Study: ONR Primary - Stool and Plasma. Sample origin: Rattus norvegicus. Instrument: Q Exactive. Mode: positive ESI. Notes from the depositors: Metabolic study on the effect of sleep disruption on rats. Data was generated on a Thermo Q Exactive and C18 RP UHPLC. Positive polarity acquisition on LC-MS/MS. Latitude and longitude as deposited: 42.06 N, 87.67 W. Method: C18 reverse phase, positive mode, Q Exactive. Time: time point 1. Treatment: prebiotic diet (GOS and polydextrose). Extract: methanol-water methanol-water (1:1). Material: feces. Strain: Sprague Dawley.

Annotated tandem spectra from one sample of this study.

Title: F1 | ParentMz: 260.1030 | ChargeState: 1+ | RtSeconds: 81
[55.0551, 9] [C4H7+];
[56.0506, 9] [C3H6N+];
[69.0341, 12] [C4H5O+];
[70.0658, 12] [C4H8N+];
[84.0814, 40] [C5H10N+];
[86.0969, 22];
[102.0917, 7];
[113.0709, 10] [C5H9N2O+];
[120.0447, 38] [C7H6NO+];
[129.1024, 17];
[130.0863, 13];
[141.0656, 100] [C6H9N2O2+];
[142.0320, 8];
[147.1127, 21];
[232.0709, 11];
[232.1076, 42] [C12H14N3O2+ loss of CO];
[260.1033, 69] [precursor]
//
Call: Formula C13H13N3O3 ([M+H]+), rings plus double bonds: 9. No structure assigned.

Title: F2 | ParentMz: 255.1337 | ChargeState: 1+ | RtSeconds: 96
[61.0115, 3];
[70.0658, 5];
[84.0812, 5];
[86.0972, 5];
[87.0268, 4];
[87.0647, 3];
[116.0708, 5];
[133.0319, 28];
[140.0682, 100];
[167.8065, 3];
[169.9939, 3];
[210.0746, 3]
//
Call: Unassigned.

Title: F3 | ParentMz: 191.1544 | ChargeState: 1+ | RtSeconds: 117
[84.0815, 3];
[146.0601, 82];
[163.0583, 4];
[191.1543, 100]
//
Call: No confident match or formula.

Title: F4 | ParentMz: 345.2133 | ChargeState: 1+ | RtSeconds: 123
[60.0451, 8] [C2H6NO+];
[70.0660, 37] [C4H8N+];
[72.0814, 46] [C4H10N+];
[84.0814, 47] [C5H10N+];
[86.0970, 50] [C5H12N+];
[88.0402, 9] [C3H6NO2+];
[116.0709, 11] [C5H10NO2+];
[127.0862, 14] [C6H11N2O+];
[129.1023, 12] [C6H13N2O+];
[130.0861, 14] [C6H12NO2+];
[132.1021, 10] [C6H14NO2+];
[141.1024, 28] [C7H13N2O+];
[157.0611, 7] [C6H9N2O3+];
[169.0974, 24] [C8H13N2O2+];
[186.1239, 100] [C8H16N3O2+];
[200.1394, 12] [C9H18N3O2+];
[214.1189, 22] [C9H16N3O3+];
[310.0755, 8]
//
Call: Ion C15H29N4O5+, likely [M+H]+ of C15H28N4O5; structure open. Confidence 0.95.
Structure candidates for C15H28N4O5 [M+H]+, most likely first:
- Asn-Val-Ile, CCC(C)C(NC(=O)C(NC(=O)C(N)CC(N)=O)C(C)C)C(=O)O (11%)
- Asn-Val-Leu, CC(C)CC(NC(=O)C(NC(=O)C(N)CC(N)=O)C(C)C)C(=O)O (5%)
- something else (84%)

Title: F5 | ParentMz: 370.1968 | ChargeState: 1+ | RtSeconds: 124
[70.0659, 16] [C4H8N+];
[72.0814, 8] [C4H10N+];
[84.0813, 33] [C5H10N+];
[86.0971, 15] [C5H12N+];
[88.0400, 5] [C3H6NO2+];
[95.0610, 8] [C5H7N2+];
[110.0714, 28] [C5H8N3+];
[116.0711, 10] [C5H10NO2+];
[130.0858, 5] [C6H12NO2+];
[147.1122, 6] [C6H15N2O2+];
[194.0929, 11] [C9H12N3O2+];
[324.1917, 49] [C16H26N3O4+ loss of CH2O2];
[370.1972, 100] [precursor]
//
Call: Ion C17H28N3O6+, likely [M+H]+ of C17H27N3O6; structure open. Class: Carboxylic acids and derivatives. Confidence 0.83.
Structure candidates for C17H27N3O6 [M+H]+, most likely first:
- O=C(O)CCCCCCCCC(O)C(=O)NC(Cc1cnc[nH]1)C(=O)O (in silico) (9%)
- O=C(O)CCCCCCCC(O)CC(=O)NC(Cc1cnc[nH]1)C(=O)O (in silico) (5%)
- something else (86%)

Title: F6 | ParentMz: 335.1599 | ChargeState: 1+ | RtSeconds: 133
[55.0550, 9] [C4H7+];
[70.0659, 48] [C4H8N+];
[72.0815, 17] [C4H10N+];
[84.0815, 59] [C5H10N+];
[86.0971, 47] [C5H12N+];
[101.0603, 7] [C5H9O2+];
[110.0719, 7];
[116.0710, 11] [C5H10NO2+];
[120.0817, 7] [C8H10N+];
[128.0714, 9] [C6H10NO2+];
[129.1026, 7] [C6H13N2O+];
[130.0864, 10] [C6H12NO2+];
[157.1334, 7] [C8H17N2O+];
[162.0555, 11] [C9H8NO2+];
[176.0737, 10];
[188.0714, 17] [C11H10NO2+];
[235.1078, 9] [C12H15N2O3+];
[335.1604, 100] [precursor]
//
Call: Ion C17H23N2O5+, likely [M+H]+ of C17H22N2O5; structure open. Class: Carboxylic acids and derivatives. Confidence 0.70.

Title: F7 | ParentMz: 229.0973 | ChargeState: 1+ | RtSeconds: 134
[70.0658, 11] [C4H8N+];
[72.0815, 4];
[84.0814, 4];
[86.0970, 7];
[116.0706, 3];
[146.0600, 4] [C9H8NO+ loss of C4H5NO];
[183.0917, 93] [C12H11N2+ loss of CH2O2];
[184.0951, 4];
[188.0706, 4] [C11H10NO2+ loss of C2H3N];
[201.1239, 2];
[229.0972, 100] [precursor]
//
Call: Best ion formula, uncertain: C13H13N2O2+. Confidence 0.76.
Structure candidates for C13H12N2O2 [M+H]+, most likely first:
- CC1=NC(C(=O)O)Cc2c1[nH]c1ccccc21 (32%)
- something else (68%)

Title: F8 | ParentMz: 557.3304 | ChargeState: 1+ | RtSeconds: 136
[70.0659, 54] [C4H8N+];
[72.0814, 21] [C4H10N+];
[84.0449, 6] [C4H6NO+];
[84.0814, 15] [C5H10N+];
[86.0971, 6] [C5H12N+];
[116.0712, 6] [C5H10NO2+];
[143.1181, 32] [C7H15N2O+];
[171.1129, 43] [C8H15N2O2+];
[173.0919, 15] [C7H13N2O3+];
[197.1281, 6] [C10H17N2O2+];
[200.1400, 6] [C9H18N3O2+];
[215.1388, 100] [C10H19N2O3+];
[228.1355, 6] [C10H18N3O3+];
[230.1136, 9] [C9H16N3O4+];
[242.1495, 18] [C11H20N3O3+];
[293.1443, 6];
[343.1986, 19] [C15H27N4O5+];
[369.2131, 11] [C17H29N4O5+]
//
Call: Ion C25H45N6O8+, likely [M+H]+ of C25H44N6O8; structure open. Confidence 0.97.

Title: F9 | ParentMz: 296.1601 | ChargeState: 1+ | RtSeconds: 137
[55.0551, 5] [C4H7+];
[70.0660, 16] [C4H8N+];
[72.0815, 8] [C4H10N+];
[74.0610, 5] [C3H8NO+];
[83.0497, 5] [C5H7O+];
[84.0814, 42] [C5H10N+];
[86.0970, 12] [C5H12N+];
[120.0446, 9] [C7H6NO+];
[120.0812, 6] [C8H10N+];
[130.0865, 7] [C6H12NO2+];
[134.0965, 14] [C9H12N+];
[136.0760, 9] [C8H10NO+];
[150.0905, 5];
[162.1029, 21] [C9H12N3+];
[176.0569, 14];
[197.1280, 8] [C10H17N2O2+ loss of C4H5NO2];
[216.1027, 5] [C13H14NO2+ loss of CH8N2O2];
[296.1609, 100] [precursor]
//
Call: The ion is C14H22N3O4+. Confidence 0.93.
Structure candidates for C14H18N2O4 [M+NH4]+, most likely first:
- tyrosyl-proline, NC(Cc1ccc(O)cc1)C(=O)N1CCCC1C(=O)O (15%)
- prolyltyrosine, O=C(O)C(Cc1ccc(O)cc1)NC(=O)C1CCCN1 (5%)
- something else (80%)

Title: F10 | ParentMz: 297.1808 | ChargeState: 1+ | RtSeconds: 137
[70.0659, 13] [C4H8N+];
[72.0814, 4] [C4H10N+];
[84.0814, 27] [C5H10N+];
[86.0969, 11] [C5H12N+];
[101.0605, 3] [C5H9O2+];
[116.0711, 4] [C5H10NO2+];
[120.0815, 8] [C8H10N+];
[129.1031, 3] [C6H13N2O+];
[130.0866, 6] [C6H12NO2+];
[134.0964, 21] [C9H12N+];
[162.1028, 8];
[180.1024, 7] [C10H14NO2+];
[197.1291, 10] [C10H17N2O2+];
[224.1073, 4];
[251.1395, 4] [C13H19N2O3+ loss of C2H6O];
[279.1353, 9];
[279.1705, 4] [C15H23N2O3+ loss of H2O];
[297.1816, 100] [precursor]
//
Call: The ion is C15H25N2O4+. Another ion of the same compound would help confirm this. Confidence 0.91.

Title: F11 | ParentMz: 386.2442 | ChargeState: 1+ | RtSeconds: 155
[70.0658, 28] [C4H8N+];
[72.0815, 14] [C4H10N+];
[84.0449, 7] [C4H6NO+];
[84.0814, 27] [C5H10N+];
[86.0970, 30] [C5H12N+];
[102.0555, 5] [C4H8NO2+];
[107.0498, 16] [C7H7O+];
[110.0718, 6] [C5H8N3+];
[116.0711, 9] [C5H10NO2+];
[120.0811, 4];
[130.0865, 5] [C6H12NO2+];
[140.0703, 8] [C7H10NO2+];
[164.1074, 7] [C10H14NO+];
[206.1176, 100] [C12H16NO2+];
[207.1215, 6];
[368.2310, 7];
[369.2180, 14] [C22H29N2O3+ loss of NH3];
[386.2472, 50] [precursor]
//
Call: Best ion formula, uncertain: C22H32N3O3+. Confidence 0.77.

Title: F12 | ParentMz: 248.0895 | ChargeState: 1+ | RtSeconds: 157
[55.9115, 4];
[58.0658, 4] [C3H8N+];
[70.0659, 14] [C4H8N+];
[70.9549, 4];
[72.0816, 13] [C4H10N+];
[84.0815, 34] [C5H10N+];
[86.0970, 13] [C5H12N+];
[112.1124, 5] [C7H14N+];
[120.0809, 5] [C8H10N+];
[124.0872, 5];
[155.1176, 5];
[208.9526, 4];
[230.0801, 5] [C11H13NNaO3+ loss of H2O];
[240.1400, 6];
[248.0894, 100] [precursor]
//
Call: The ion is C11H15NNaO4+. Another ion of the same compound would help confirm this. Confidence 0.96.

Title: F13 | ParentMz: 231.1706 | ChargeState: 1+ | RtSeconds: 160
[53.0095, 4];
[55.0550, 6] [C4H7+];
[70.0659, 12] [C4H8N+];
[72.0815, 100] [C4H10N+];
[84.0452, 4] [C4H6NO+];
[84.0814, 24] [C5H10N+];
[85.0289, 6] [C4H5O2+];
[86.0970, 32] [C5H12N+];
[88.0398, 6] [C3H6NO2+];
[101.0600, 6] [C5H9O2+];
[112.0762, 8] [C6H10NO+];
[132.1022, 4] [C6H14NO2+ loss of C5H9NO];
[135.1167, 6] [C10H15+ loss of CH8N2O3];
[185.0713, 11];
[185.1319, 11];
[186.0919, 5];
[213.0418, 4];
[214.1808, 7]
//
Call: Ion C11H23N2O3+, likely [M+H]+ of C11H22N2O3; structure open. Class: Carboxylic acids and derivatives. Confidence 0.90.

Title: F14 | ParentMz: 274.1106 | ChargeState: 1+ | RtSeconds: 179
[55.0550, 8] [C4H7+];
[70.0658, 9] [C4H8N+];
[72.0814, 4] [C4H10N+];
[83.0497, 3] [C5H7O+];
[84.0813, 19] [C5H10N+];
[86.0607, 13] [C4H8NO+];
[86.0969, 6] [C5H12N+];
[100.0762, 3] [C5H10NO+];
[101.0599, 11] [C5H9O2+];
[112.0759, 6] [C6H10NO+];
[124.9980, 3];
[174.0585, 7] [C7H12NO2S+];
[213.0041, 3];
[228.1023, 4];
[230.0909, 7];
[232.9987, 3];
[274.1104, 100] [precursor]
//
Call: Best ion formula, uncertain: C12H20NO4S+. Confidence 0.55.

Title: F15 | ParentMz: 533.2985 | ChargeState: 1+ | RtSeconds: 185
[62.9223, 6];
[70.0658, 37] [C4H8N+];
[72.0814, 19] [C4H10N+];
[84.0813, 23] [C5H10N+];
[86.0970, 50] [C5H12N+];
[110.0719, 11] [C5H8N3+];
[112.0760, 22] [C6H10NO+];
[116.0709, 100] [C5H10NO2+];
[120.0811, 44] [C8H10N+];
[130.0862, 77] [C6H12NO2+];
[140.0687, 15] [C5H8N4O+•];
[225.1601, 55] [C12H21N2O2+];
[243.1705, 45] [C12H23N2O3+];
[253.1547, 33] [C13H21N2O3+];
[263.1391, 84] [C14H19N2O3+];
[271.1660, 23] [C13H23N2O4+];
[305.1237, 16] [C11H19N3O7+•];
[467.8944, 8]
//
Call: Ion C27H41N4O7+, likely [M+H]+ of C27H40N4O7; structure open. Confidence 0.95.

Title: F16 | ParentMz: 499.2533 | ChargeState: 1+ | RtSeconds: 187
[70.0658, 15] [C4H8N+];
[72.0815, 8] [C4H10N+];
[84.0813, 13] [C5H10N+];
[86.0969, 15] [C5H12N+];
[116.0709, 12] [C5H10NO2+];
[120.0810, 10] [C8H10N+];
[177.0545, 7] [C10H9O3+];
[188.0680, 17];
[209.1264, 5] [C9H18N2NaO2+];
[211.1052, 14] [C8H16N2NaO3+];
[234.1127, 6] [C13H16NO3+];
[255.1315, 5];
[312.1653, 5];
[356.1961, 6];
[358.1739, 35] [C17H25N3NaO4+];
[402.2013, 20] [C19H29N3NaO5+ loss of C5H7NO];
[455.2274, 28] [C22H32N4NaO5+ loss of C2H4O];
[499.2526, 100] [precursor]
//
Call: Ion C24H36N4NaO6+, likely [M+Na]+ of C24H36N4O6; structure open. Confidence 0.94.
Structure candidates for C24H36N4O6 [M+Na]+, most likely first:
- CCC(C)C(N)C(=O)NC(C(=O)NC(Cc1ccccc1)C(=O)N1CCCC1C(=O)O)C(C)O (in silico) (10%)
- CCC(C)C(NC(=O)C(N)C(C)O)C(=O)NC(Cc1ccccc1)C(=O)N1CCCC1C(=O)O (in silico) (4%)
- something else (86%)

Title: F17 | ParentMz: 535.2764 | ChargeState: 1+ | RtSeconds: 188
[70.0659, 34] [C4H8N+];
[72.0814, 9] [C4H10N+];
[84.0815, 14] [C5H10N+];
[86.0607, 16] [C4H8NO+];
[86.0970, 65] [C5H12N+];
[114.0910, 5] [C6H12NO+];
[116.0709, 100] [C5H10NO2+];
[120.0810, 52] [C8H10N+];
[129.1019, 6] [C6H13N2O+];
[130.0864, 11] [C6H12NO2+];
[132.0655, 81] [C5H10NO3+];
[140.0682, 10];
[147.9842, 5];
[206.1179, 12] [C12H16NO2+];
[245.1498, 88] [C11H21N2O4+];
[263.1390, 67] [C14H19N2O3+];
[273.1440, 52] [C12H21N2O5+];
[499.1387, 6]
//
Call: Ion C26H39N4O8+, likely [M+H]+ of C26H38N4O8; structure open. Confidence 0.93.

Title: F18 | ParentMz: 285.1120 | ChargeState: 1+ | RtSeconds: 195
[84.0814, 7];
[107.0495, 47] [C7H7O+];
[119.0493, 13] [C8H7O+];
[131.0495, 8] [C9H7O+];
[145.0648, 19] [C10H9O+];
[173.0598, 13] [C11H9O2+];
[179.0852, 11] [C14H11+];
[197.0964, 11] [C14H13O+ loss of C3H4O3];
[207.0803, 26] [C15H11O+ loss of C2H6O3];
[210.0674, 11] [C14H10O2+•];
[221.0959, 32] [C16H13O+ loss of CH2O2 + H2O];
[225.0910, 93] [C15H13O2+ loss of C2H4O2];
[226.0943, 6];
[239.1055, 12];
[249.0911, 52] [C17H13O2+ loss of 2 H2O];
[267.1015, 100] [C17H15O3+ loss of H2O];
[268.1040, 12];
[285.1118, 38] [precursor]
//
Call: Ion C17H17O4+, likely [M+H]+ of C17H16O4; structure open. Confidence 0.94.

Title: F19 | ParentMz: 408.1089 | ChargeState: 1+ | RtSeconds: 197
[69.0044, 6];
[70.0659, 40] [C4H8N+];
[72.0814, 11] [C4H10N+];
[83.1147, 6];
[84.0814, 34] [C5H10N+];
[86.0971, 24] [C5H12N+];
[116.0708, 14] [C5H10NO2+];
[120.0812, 14] [C8H10N+];
[129.1220, 7];
[130.0867, 8] [C6H12NO2+];
[169.0966, 7];
[214.1075, 27] [C10H16NO4+];
[215.1399, 8];
[250.1079, 17] [C13H16NO4+];
[277.0680, 72] [C12H14NaO6+];
[332.6516, 6];
[393.1976, 7];
[408.1078, 100] [precursor]
//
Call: Ion C17H23NNaO7S+, likely [M+Na]+ of C17H23NO7S; structure open. Class: Carboxylic acids and derivatives. Another ion of the same compound would help confirm this. Confidence 0.91.

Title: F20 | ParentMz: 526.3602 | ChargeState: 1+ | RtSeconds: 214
[59.0455, 4];
[70.0658, 81] [C4H8N+];
[72.0815, 7] [C4H10N+];
[84.0812, 12] [C5H10N+];
[85.0845, 6];
[86.0970, 66] [C5H12N+];
[97.1179, 5];
[99.9478, 5];
[116.0717, 7] [C5H10NO2+];
[151.0374, 5];
[157.1339, 11] [C8H17N2O+];
[183.1496, 6] [C10H19N2O+];
[185.1281, 16] [C9H17N2O2+];
[205.9429, 6];
[218.2744, 5];
[229.1546, 100] [C11H21N2O3+];
[304.1990, 5] [C12H26N5O4+];
[500.0160, 6]
//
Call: Ion C26H48N5O6+, likely [M+H]+ of C26H47N5O6; structure open. Class: Polypeptides. Confidence 0.91.

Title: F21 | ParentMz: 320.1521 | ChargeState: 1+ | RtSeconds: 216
[84.0815, 14] [C5H10N+];
[87.0269, 20] [C4H7S+];
[95.0861, 31] [C7H11+];
[146.0269, 36] [C5H8NO2S+];
[148.0757, 14] [C9H10NO+];
[153.0737, 12] [C9H13S+];
[166.0861, 25] [C9H12NO2+];
[172.0422, 13] [C7H10NO2S+];
[194.0814, 16];
[198.0945, 12] [C10H16NOS+];
[201.0943, 99] [C10H17O2S+];
[228.1053, 42] [C11H18NO2S+ loss of C3H8O3];
[242.1212, 13] [C12H20NO2S+ loss of C2H6O3];
[256.1367, 27] [C13H22NO2S+ loss of CH2O2 + H2O];
[270.1158, 12] [C13H20NO3S+ loss of CH6O2];
[274.1455, 13];
[302.1418, 100] [C14H24NO4S+ loss of H2O];
[320.1524, 75] [precursor]
//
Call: Ion C14H26NO5S+, likely [M+H]+ of C14H25NO5S; structure open. Class: Carboxylic acids and derivatives. Confidence 0.94.

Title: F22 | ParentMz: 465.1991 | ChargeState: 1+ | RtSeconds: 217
[70.0658, 15] [C4H8N+];
[72.0814, 4] [C4H10N+];
[84.0813, 11] [C5H10N+];
[86.0970, 13] [C5H12N+];
[95.0023, 4];
[109.1013, 4] [C8H13+];
[110.0717, 8];
[116.0711, 6] [C5H10NO2+];
[120.0811, 5] [C8H10N+];
[130.0873, 4] [C6H12NO2+];
[156.0772, 5];
[161.0732, 4];
[173.9860, 4];
[198.7615, 4];
[199.9528, 5];
[448.3444, 6];
[465.1987, 100] [precursor]
//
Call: Ion C24H30N2NaO6+, likely [M+Na]+ of C24H30N2O6; structure open. Class: Cinnamic acids and derivatives. Another ion of the same compound would help confirm this. Confidence 0.91.

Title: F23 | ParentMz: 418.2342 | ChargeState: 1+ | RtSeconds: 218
[70.0659, 13] [C4H8N+];
[72.0814, 5] [C4H10N+];
[84.0813, 11] [C5H10N+];
[86.0971, 21] [C5H12N+];
[86.1102, 4];
[107.0079, 4];
[115.0662, 4];
[140.0705, 100] [C7H10NO2+];
[148.0760, 5] [C9H10NO+];
[180.1024, 9] [C10H14NO2+];
[208.1349, 5];
[225.1597, 12] [C12H21N2O2+];
[253.1550, 12] [C13H21N2O3+];
[291.9215, 5];
[400.2228, 9] [C22H30N3O4+ loss of H2O];
[418.2340, 10] [precursor]
//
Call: Ion C22H32N3O5+, likely [M+H]+ of C22H31N3O5; structure open. Confidence 0.93.
Structure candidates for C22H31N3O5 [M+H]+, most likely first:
- CCC(C)C(NC(=O)C1CCCN1C(C)=O)C(=O)NC(Cc1ccccc1)C(=O)O (in silico) (10%)
- CC(=O)N1CCCC1C(=O)NC(CC(C)C)C(=O)NC(Cc1ccccc1)C(=O)O (in silico) (4%)
- CC(=O)N1CCCC1C(=O)NC(Cc1ccccc1)C(=O)NC(CC(C)C)C(=O)O (3%)
- something else (83%)

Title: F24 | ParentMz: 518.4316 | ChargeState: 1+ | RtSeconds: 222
[70.0659, 14] [C4H8N+];
[72.0815, 35] [C4H10N+];
[84.0814, 9] [C5H10N+];
[86.0969, 19] [C5H12N+];
[112.0760, 22] [C6H10NO+];
[116.0709, 6] [C5H10NO2+];
[146.9147, 6];
[251.7828, 6];
[271.0093, 6];
[327.8615, 6];
[429.1737, 6];
[430.3316, 63] [C27H44NO3+ loss of C4H12N2];
[431.3328, 8];
[447.3567, 12];
[501.4054, 32] [C31H53N2O3+ loss of NH3];
[502.4143, 7] [C31H54N2O3+•];
[518.4314, 100] [precursor]
//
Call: Ion C31H56N3O3+, likely [M+H]+ of C31H55N3O3; structure open. Class: Steroids and steroid derivatives. Confidence 0.95.

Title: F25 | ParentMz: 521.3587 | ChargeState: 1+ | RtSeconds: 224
[70.0659, 61] [C4H8N+];
[86.0967, 30] [C5H12N+];
[95.0861, 18] [C7H11+];
[115.0869, 71] [C5H11N2O+];
[116.0706, 28] [C5H10NO2+];
[120.0809, 12] [C8H10N+];
[145.1015, 10] [C11H13+];
[159.1161, 11];
[211.1483, 15] [C16H19+];
[269.1896, 11] [C19H25O+];
[307.2422, 17];
[325.2524, 18] [C23H33O+];
[335.2356, 19];
[353.2462, 15];
[458.3257, 13] [C28H44NO4+ loss of CH5NO2];
[485.3381, 21] [C29H45N2O4+ loss of 2 H2O];
[503.3476, 22] [C29H47N2O5+ loss of H2O];
[521.3597, 100] [precursor]
//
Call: The ion is C29H49N2O6+. Class: Steroids and steroid derivatives. Confidence 1.00.

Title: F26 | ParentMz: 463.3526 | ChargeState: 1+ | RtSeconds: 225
[70.0658, 7] [C4H8N+];
[72.0814, 6] [C4H10N+];
[84.0813, 14] [C5H10N+];
[86.0607, 5] [C4H8NO+];
[86.0969, 15] [C5H12N+];
[112.0758, 26] [C6H10NO+];
[113.0711, 8] [C5H9N2O+];
[116.0714, 8] [C5H10NO2+];
[140.0703, 16] [C7H10NO2+];
[195.9413, 5];
[226.1563, 6];
[428.3160, 10] [C27H42NO3+ loss of H2O + NH3];
[446.3266, 100] [C27H44NO4+ loss of NH3];
[447.3260, 12];
[463.3566, 72] [precursor]
//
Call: Best ion formula, uncertain: C27H47N2O4+. Confidence 0.70.

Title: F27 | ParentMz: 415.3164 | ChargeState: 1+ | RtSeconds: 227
[70.0659, 45] [C4H8N+];
[72.0815, 100] [C4H10N+];
[81.0704, 31] [C6H9+];
[84.0814, 21] [C5H10N+];
[86.0971, 24] [C5H12N+];
[91.0547, 20] [C7H7+];
[105.0698, 17] [C8H9+];
[145.0647, 19] [C10H9O+];
[239.1752, 33] [C13H23N2O2+];
[240.1594, 26] [C13H22NO3+];
[255.1737, 54];
[257.1864, 56] [C13H25N2O3+];
[343.2745, 36] [C22H35N2O+ loss of H8O4];
[361.2869, 28] [C22H37N2O2+ loss of 3 H2O];
[379.2943, 32];
[397.2579, 20];
[397.3059, 55] [C22H41N2O4+ loss of H2O];
[415.3171, 44] [precursor]
//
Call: Ion C22H43N2O5+, likely [M+H]+ of C22H42N2O5; structure open. Confidence 0.86.

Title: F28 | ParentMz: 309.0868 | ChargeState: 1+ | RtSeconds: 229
[206.0838, 7];
[208.1706, 2];
[235.0887, 2];
[263.0814, 100] [C16H11N2O2+ loss of CH2O2];
[264.0838, 6];
[281.0922, 46] [C16H13N2O3+ loss of CO];
[282.0947, 3];
[309.0869, 98] [precursor]
//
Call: The ion is C17H13N2O4+. Confidence 1.00.

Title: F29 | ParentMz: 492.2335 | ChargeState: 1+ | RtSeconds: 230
[50.9142, 3];
[65.0783, 3];
[70.0625, 3];
[70.0659, 16] [C4H8N+];
[84.0816, 5] [C5H10N+];
[86.0970, 12] [C5H12N+];
[88.9612, 3];
[107.0861, 5] [C8H11+];
[116.0708, 54] [C5H10NO2+];
[120.0809, 100] [C8H10N+];
[157.8546, 4];
[219.0685, 4];
[219.0905, 3];
[263.1398, 4];
[278.0838, 4];
[400.3572, 5]
//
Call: Ion C24H34N3O8+, likely [M+H]+ of C24H33N3O8; structure open. Class: Carboxylic acids and derivatives. Confidence 0.96.
